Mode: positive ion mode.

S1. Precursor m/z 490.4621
small: 490.4606 [precursor]
medium: 250.2529 [C17H32N+] / 280.2629 [C18H34NO+]
large: 262.2530 [C18H32N+]
Annotation: The ion is C32H60NO2+. Estimated probability 0.96.

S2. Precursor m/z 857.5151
medium: 110.9872 / 195.0800 [C14H11O+] / 293.9391 / 453.2799 [C32H37O2+] / 489.4200 / 575.5092 / 597.4856 / 857.5105 [precursor]
large: 283.0186 [C6H13NaO9P+]
Annotation: Ion C43H79NaO13P+, likely [M+Na]+ of C43H79O13P; structure open. Likely class: Glycerophospholipids. Estimated probability 0.94.

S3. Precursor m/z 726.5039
medium: 122.9517 / 355.9996 / 655.3149 / 656.9881
large: 86.0964 [C5H12N+] / 146.9820 [C2H5NaO4P+] / 521.4564 / 543.4371 [C33H60NaO4+] / 667.4264 / 726.5032 [precursor]
Annotation: Lipid PC 30:1 (C38H74NO8P, [M+Na]+); chains and positions are not fixed. Estimated probability 0.95.

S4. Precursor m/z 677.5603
large: 184.0735 [C5H15NO4P+]
Annotation: SM 32:0;O2, C37H77N2O6P, [M+H]+; sphingomyelin by its class-specific fragments. Sum composition; the individual chains are not resolved.

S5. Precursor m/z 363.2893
medium: 67.0542 [C5H7+] / 93.0703 [C7H9+] / 95.0857 [C7H11+] / 107.0858 [C8H11+] / 121.1011 [C9H13+] / 150.0575 / 161.1319 [C12H17+]
large: 81.0700 [C6H9+] / 109.1012 [C8H13+] / 363.2892 [precursor]
Annotation: Ion formula probably C23H39O3+. Estimated probability 0.66.

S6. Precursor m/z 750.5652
small: 88.1122 [C5H14N+]
large: 184.0734 [C5H15NO4P+]
Annotation: The ion is C40H81NO9P+. Likely class: Glycerophospholipids. Estimated probability 0.91.
Structure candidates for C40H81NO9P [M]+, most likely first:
13% CCCCCCCCCCCCCCCC(=O)OC(C(=O)CCCCCCCCCCCCCCC)C(COP(=O)(O)OCC[N+](C)(C)C)OO
87% none of these

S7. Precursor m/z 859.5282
medium: 283.0492 / 577.5186 / 599.5009 [C37H68NaO4+] / 859.5254 [precursor]
large: 283.0193 [C6H13NaO9P+]
Annotation: Ion C43H81NaO13P+, likely [M+Na]+ of C43H81O13P; structure open. Likely class: Glycerophospholipids. Estimated probability 0.94.

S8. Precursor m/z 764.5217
medium: 623.5019
large: 184.0735 [C5H15NO4P+]
Annotation: The ion is C43H75NO8P+. Likely class: Glycerophospholipids. Estimated probability 0.99.

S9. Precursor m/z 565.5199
medium: 54.9165 / 71.0858 [C5H11+] / 81.0699 [C6H9+] / 83.0860 [C6H11+] / 85.1016 [C6H13+] / 109.1011 [C8H13+]
large: 95.0856 [C7H11+] / 565.5193 [precursor]
Annotation: Ion formula probably C36H69O4+. Estimated probability 0.73.

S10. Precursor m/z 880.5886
small: 147.0973 / 560.3494
medium: 532.7337 / 712.9662
large: 132.1386 [C7H18NO+] / 603.5338 [C39H71O4+]
Annotation: Formula only (level 4): ion C45H87NO13P+; adduct uncertain.

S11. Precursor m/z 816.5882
medium: 758.5633
large: 184.0734 [C5H15NO4P+]
Annotation: Lipid: PC O-40:8 (C48H82NO7P, [M+H]+). Only the total of carbons and double bonds is known.

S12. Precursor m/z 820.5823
large: 184.0734 [C5H15NO4P+]
Annotation: Formula only (level 4): ion C47H83NO8P+; adduct uncertain.

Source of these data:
Sample origin: Homo sapiens
Acquired on: Thermo Q Exactive Orbitrap
Extract: butanol-methanol (1:1)
Strain: LNCaP AI
Material: LNCaP AI cells
Method: positive polarity, reversed-phase C18
This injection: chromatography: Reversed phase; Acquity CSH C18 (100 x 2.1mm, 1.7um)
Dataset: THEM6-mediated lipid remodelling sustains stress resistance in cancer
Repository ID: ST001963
